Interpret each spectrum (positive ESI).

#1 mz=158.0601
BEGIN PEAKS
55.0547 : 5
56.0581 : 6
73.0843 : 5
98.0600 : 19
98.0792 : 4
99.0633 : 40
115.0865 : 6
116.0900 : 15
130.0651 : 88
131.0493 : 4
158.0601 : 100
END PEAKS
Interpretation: Composition C10H8NO+; not identified further. Eluted at 141 s.
Candidates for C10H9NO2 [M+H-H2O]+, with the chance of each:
Indole-3-acetic acid, O=C(O)Cc1c[nH]c2ccccc12 10%
something else 90%
Fragment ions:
m/z 158.0601 C10H8NO+ precursor
m/z 131.0493 C9H7O+ (HCN lost)
m/z 130.0651 C9H8N+ (CO lost)

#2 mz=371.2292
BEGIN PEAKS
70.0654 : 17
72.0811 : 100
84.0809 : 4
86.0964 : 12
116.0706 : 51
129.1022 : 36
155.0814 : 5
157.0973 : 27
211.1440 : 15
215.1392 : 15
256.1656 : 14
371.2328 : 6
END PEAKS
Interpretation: Ion C17H31N4O5+, likely [M+H]+ of C17H30N4O5; structure open. Class: Polypeptides. Eluted at 138 s.
Candidates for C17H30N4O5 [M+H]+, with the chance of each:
CC(C)C(N)C(=O)NCC(=O)NC(C(=O)N1CCCC1C(=O)O)C(C)C (in silico) 16%
CC(C)C(NC(=O)CN)C(=O)NC(C(=O)N1CCCC1C(=O)O)C(C)C (in silico) 4%
something else 80%
Fragment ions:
m/z 371.2328 C17H31N4O5+ precursor
m/z 256.1656 C12H22N3O3+ (C5H9NO2 lost)
m/z 215.1392 C10H19N2O3+ (C7H12N2O2 lost)
m/z 211.1440 C11H19N2O2+ (C6H12N2O3 lost)
m/z 157.0973 C7H13N2O2+
m/z 155.0814 C7H11N2O2+
m/z 129.1022 C6H13N2O+
m/z 116.0706 C5H10NO2+
m/z 86.0964 C5H12N+
m/z 84.0809 C5H10N+
m/z 72.0811 C4H10N+
m/z 70.0654 C4H8N+

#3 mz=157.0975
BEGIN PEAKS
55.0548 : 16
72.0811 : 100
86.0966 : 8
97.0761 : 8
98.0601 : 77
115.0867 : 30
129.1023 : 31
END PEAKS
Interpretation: Ion C7H13N2O2+, likely [M+H]+ of C7H12N2O2; structure open. Eluted at 129 s.
Fragment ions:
m/z 129.1023 C6H13N2O+ (CO lost)
m/z 115.0867 C5H11N2O+ (C2H2O lost)
m/z 98.0601 C5H8NO+ (C2H5NO lost)
m/z 97.0761 C5H9N2+ (C2H4O2 lost)
m/z 86.0966 C5H12N+ (C2HNO2 lost)
m/z 72.0811 C4H10N+ (C3H3NO2 lost)
m/z 55.0548 C4H7+ (C3H6N2O2 lost)

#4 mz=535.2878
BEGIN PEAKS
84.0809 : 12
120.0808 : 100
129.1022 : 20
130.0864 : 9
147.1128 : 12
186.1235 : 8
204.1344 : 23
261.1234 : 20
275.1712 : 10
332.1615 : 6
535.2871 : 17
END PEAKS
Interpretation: Ion C25H39N6O7+, likely [M+H]+ of C25H38N6O7; structure open. Class: Polypeptides. Eluted at 124 s.
Candidates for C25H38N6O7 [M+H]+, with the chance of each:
CC(=O)NC(C)C(=O)NC(Cc1ccccc1)C(=O)NC(C)C(=O)NCC(=O)NC(CCCCN)C(=O)O (in silico) 20%
something else 80%
Fragment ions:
m/z 535.2871 C25H39N6O7+ precursor
m/z 275.1712 C11H23N4O4+
m/z 261.1234 C14H17N2O3+
m/z 204.1344 C8H18N3O3+
m/z 186.1235 C8H16N3O2+
m/z 147.1128 C6H15N2O2+
m/z 130.0864 C6H12NO2+
m/z 129.1022 C6H13N2O+
m/z 120.0808 C8H10N+
m/z 84.0809 C5H10N+

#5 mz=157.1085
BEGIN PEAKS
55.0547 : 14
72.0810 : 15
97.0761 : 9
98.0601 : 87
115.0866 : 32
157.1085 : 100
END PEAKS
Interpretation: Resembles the [M+H]+ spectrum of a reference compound (C=CC(=O)NCCCCN=C(N)N, m/z 185.1397); the precursor differs by -C2H4. (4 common, 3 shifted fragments) Ion C6H13N4O+, neutral C6H12N4O. Treat the relationship as a lead only. Eluted at 106 s.
Fragment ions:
m/z 157.1085 C6H13N4O+ precursor
m/z 115.0866 C5H11N2O+ (CH2N2 lost)
m/z 98.0601 C5H8NO+ (CH5N3 lost)
m/z 97.0761 C5H9N2+ (CH4N2O lost)
m/z 72.0810 C4H10N+ (C2H3N3O lost)

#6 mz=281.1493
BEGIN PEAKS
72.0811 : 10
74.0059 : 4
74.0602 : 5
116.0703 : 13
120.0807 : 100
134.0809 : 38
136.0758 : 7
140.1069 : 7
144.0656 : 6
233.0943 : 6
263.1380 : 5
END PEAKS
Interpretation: Ion C14H21N2O4+, likely [M+H]+ of C14H20N2O4; structure open. Class: Carboxylic acids and derivatives. Eluted at 108 s.
Candidates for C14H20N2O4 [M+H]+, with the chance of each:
COC(=O)C(NC(=O)C(N)Cc1ccccc1)C(C)O (in silico) 21%
something else 79%
Fragment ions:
m/z 144.0656 C6H10NO3+ (C8H11NO lost)
m/z 140.1069 C8H14NO+ (C6H7NO3 lost)
m/z 136.0758 C8H10NO+ (C6H11NO3 lost)
m/z 134.0809 C5H12NO3+ (C9H9NO lost)
m/z 120.0807 C8H10N+ (C6H11NO4 lost)
m/z 116.0703 C5H10NO2+ (C9H11NO2 lost)
m/z 74.0602 C3H8NO+
m/z 72.0811 C4H10N+

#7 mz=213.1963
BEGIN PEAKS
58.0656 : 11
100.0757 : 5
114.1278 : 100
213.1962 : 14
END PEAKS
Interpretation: Ion C12H25N2O+, likely [M+H]+ of C12H24N2O; structure open. Class: Carboxylic acids and derivatives. Eluted at 120 s.
Candidates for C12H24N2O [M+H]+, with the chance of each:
1-(2-methylpropyl)-3-[(E)-2,3,3-trimethylbut-1-enyl]urea, CC(=CNC(=O)NCC(C)C)C(C)(C)C 10%
1-butyl-3-[(E)-2,3,3-trimethylbut-1-enyl]urea, CCCCNC(=O)NC=C(C)C(C)(C)C 5%
2-(methylamino)-1-pyrrolidin-1-ylheptan-1-one, CCCCCC(NC)C(=O)N1CCCC1 4%
something else 81%
Fragment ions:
m/z 213.1962 C12H25N2O+ precursor
m/z 114.1278 C7H16N+ (C5H9NO lost)
m/z 100.0757 C5H10NO+ (C7H15N lost)
m/z 58.0656 C3H8N+ (C9H17NO lost)

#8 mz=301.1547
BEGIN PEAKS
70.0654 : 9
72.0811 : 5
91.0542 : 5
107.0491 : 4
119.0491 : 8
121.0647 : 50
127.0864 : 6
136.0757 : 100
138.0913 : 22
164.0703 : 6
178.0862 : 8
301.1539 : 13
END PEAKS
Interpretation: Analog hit: Tyr-Tyr | NC(Cc1ccc(O)cc1)C(O)=NC(Cc1ccc(O)cc1)C(=O)O | [M+H]+ | delta -43.9898 | -CO2. (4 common, 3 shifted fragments) Likely C17H20N2O3, observed as [M+H]+. Most simply a carboxyl group missing, position undetermined. The formula is firmer than the structure. Eluted at 131 s.
Fragment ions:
m/z 301.1539 C17H21N2O3+ precursor
m/z 178.0862 C10H12NO2+ (C7H9NO lost)
m/z 164.0703 C9H10NO2+ (C8H11NO lost)
m/z 138.0913 C8H12NO+ (C9H9NO2 lost)
m/z 136.0757 C8H10NO+ (C9H11NO2 lost)
m/z 121.0647 C8H9O+ (C9H12N2O2 lost)
m/z 119.0491 C8H7O+ (C9H14N2O2 lost)
m/z 107.0491 C7H7O+ (C10H14N2O2 lost)
m/z 91.0542 C7H7+

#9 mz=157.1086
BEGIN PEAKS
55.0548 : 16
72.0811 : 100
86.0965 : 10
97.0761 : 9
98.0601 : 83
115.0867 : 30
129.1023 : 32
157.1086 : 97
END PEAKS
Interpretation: Ion C6H13N4O+, likely [M+H]+ of C6H12N4O; structure open. Eluted at 129 s.
Candidates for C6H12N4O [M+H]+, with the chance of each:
N-(diaminomethylidene)pyrrolidine-1-carboxamide, NC(N)=NC(=O)N1CCCC1 13%
CC(C)=COC(=N)N=C(N)N (in silico) 3%
something else 84%
Fragment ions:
m/z 157.1086 C6H13N4O+ precursor
m/z 115.0867 C5H11N2O+ (CH2N2 lost)
m/z 98.0601 C5H8NO+ (CH5N3 lost)
m/z 97.0761 C5H9N2+ (CH4N2O lost)
m/z 86.0965 C5H12N+ (CHN3O lost)
m/z 72.0811 C4H10N+ (C2H3N3O lost)
m/z 55.0548 C4H7+ (C2H6N4O lost)

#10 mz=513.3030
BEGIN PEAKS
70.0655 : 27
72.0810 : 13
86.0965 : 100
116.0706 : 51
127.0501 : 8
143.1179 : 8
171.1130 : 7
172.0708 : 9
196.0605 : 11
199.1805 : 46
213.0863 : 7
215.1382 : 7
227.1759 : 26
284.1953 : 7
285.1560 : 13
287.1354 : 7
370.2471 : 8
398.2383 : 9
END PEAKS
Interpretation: Ion C23H41N6O7+, likely [M+H]+ of C23H40N6O7; structure open. Class: Polypeptides. Eluted at 140 s.
Fragment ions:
m/z 287.1354 C11H19N4O5+
m/z 285.1560 C12H21N4O4+
m/z 227.1759 C12H23N2O2+
m/z 215.1382 C10H19N2O3+
m/z 213.0863 C9H13N2O4+
m/z 199.1805 C11H23N2O+
m/z 196.0605 C9H10NO4+
m/z 172.0708 C6H10N3O3+
m/z 171.1130 C8H15N2O2+
m/z 143.1179 C7H15N2O+
m/z 127.0501 C5H7N2O2+
m/z 116.0706 C5H10NO2+
m/z 86.0965 C5H12N+
m/z 72.0810 C4H10N+
m/z 70.0655 C4H8N+

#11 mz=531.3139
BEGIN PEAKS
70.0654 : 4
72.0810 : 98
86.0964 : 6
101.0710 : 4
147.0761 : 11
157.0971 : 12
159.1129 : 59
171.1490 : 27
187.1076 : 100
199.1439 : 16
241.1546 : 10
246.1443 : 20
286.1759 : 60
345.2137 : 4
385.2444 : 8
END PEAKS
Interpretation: Composition C23H43N6O8+; not identified further. This ion alone may not settle the call. Eluted at 133 s.
Fragment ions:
m/z 385.2444 C18H33N4O5+ (C5H10N2O3 lost)
m/z 345.2137 C15H29N4O5+ (C8H14N2O3 lost)
m/z 286.1759 C13H24N3O4+
m/z 246.1443 C10H20N3O4+
m/z 241.1546 C12H21N2O3+
m/z 199.1439 C10H19N2O2+
m/z 187.1076 C8H15N2O3+
m/z 171.1490 C9H19N2O+
m/z 159.1129 C7H15N2O2+
m/z 157.0971 C7H13N2O2+
m/z 147.0761 C5H11N2O3+
m/z 101.0710 C4H9N2O+
m/z 86.0964 C5H12N+
m/z 72.0810 C4H10N+
m/z 70.0654 C4H8N+

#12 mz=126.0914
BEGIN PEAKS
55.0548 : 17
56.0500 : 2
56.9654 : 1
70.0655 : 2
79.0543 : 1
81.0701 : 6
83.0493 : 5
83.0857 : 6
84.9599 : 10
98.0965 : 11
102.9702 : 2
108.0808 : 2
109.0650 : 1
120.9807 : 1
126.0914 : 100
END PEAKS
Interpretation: Ion C7H12NO+, likely [M+H]+ of C7H11NO; structure open. Eluted at 120 s.
Candidates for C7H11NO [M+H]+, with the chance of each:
cyclohexyl isocyanate, O=C=NC1CCCCC1 35%
3-isocyanatohex-1-ene, C=CC(CCC)N=C=O 7%
1-isocyanatohex-3-ene, CCC=CCCN=C=O 6%
something else 52%
Fragment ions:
m/z 126.0914 C7H12NO+ precursor
m/z 109.0650 C7H9O+ (NH3 lost)
m/z 108.0808 C7H10N+ (H2O lost)
m/z 98.0965 C6H12N+ (CO lost)
m/z 83.0857 C6H11+ (HNCO lost)
m/z 83.0493 C5H7O+ (C2H5N lost)
m/z 81.0701 C6H9+ (CH3NO lost)
m/z 79.0543 C6H7+ (CH5NO lost)
m/z 70.0655 C4H8N+ (C3H4O lost)
m/z 56.0500 C3H6N+ (C4H6O lost)
m/z 55.0548 C4H7+ (C3H5NO lost)

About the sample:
Source given for the study: environmental samples
MS platform: Q Exactive
Study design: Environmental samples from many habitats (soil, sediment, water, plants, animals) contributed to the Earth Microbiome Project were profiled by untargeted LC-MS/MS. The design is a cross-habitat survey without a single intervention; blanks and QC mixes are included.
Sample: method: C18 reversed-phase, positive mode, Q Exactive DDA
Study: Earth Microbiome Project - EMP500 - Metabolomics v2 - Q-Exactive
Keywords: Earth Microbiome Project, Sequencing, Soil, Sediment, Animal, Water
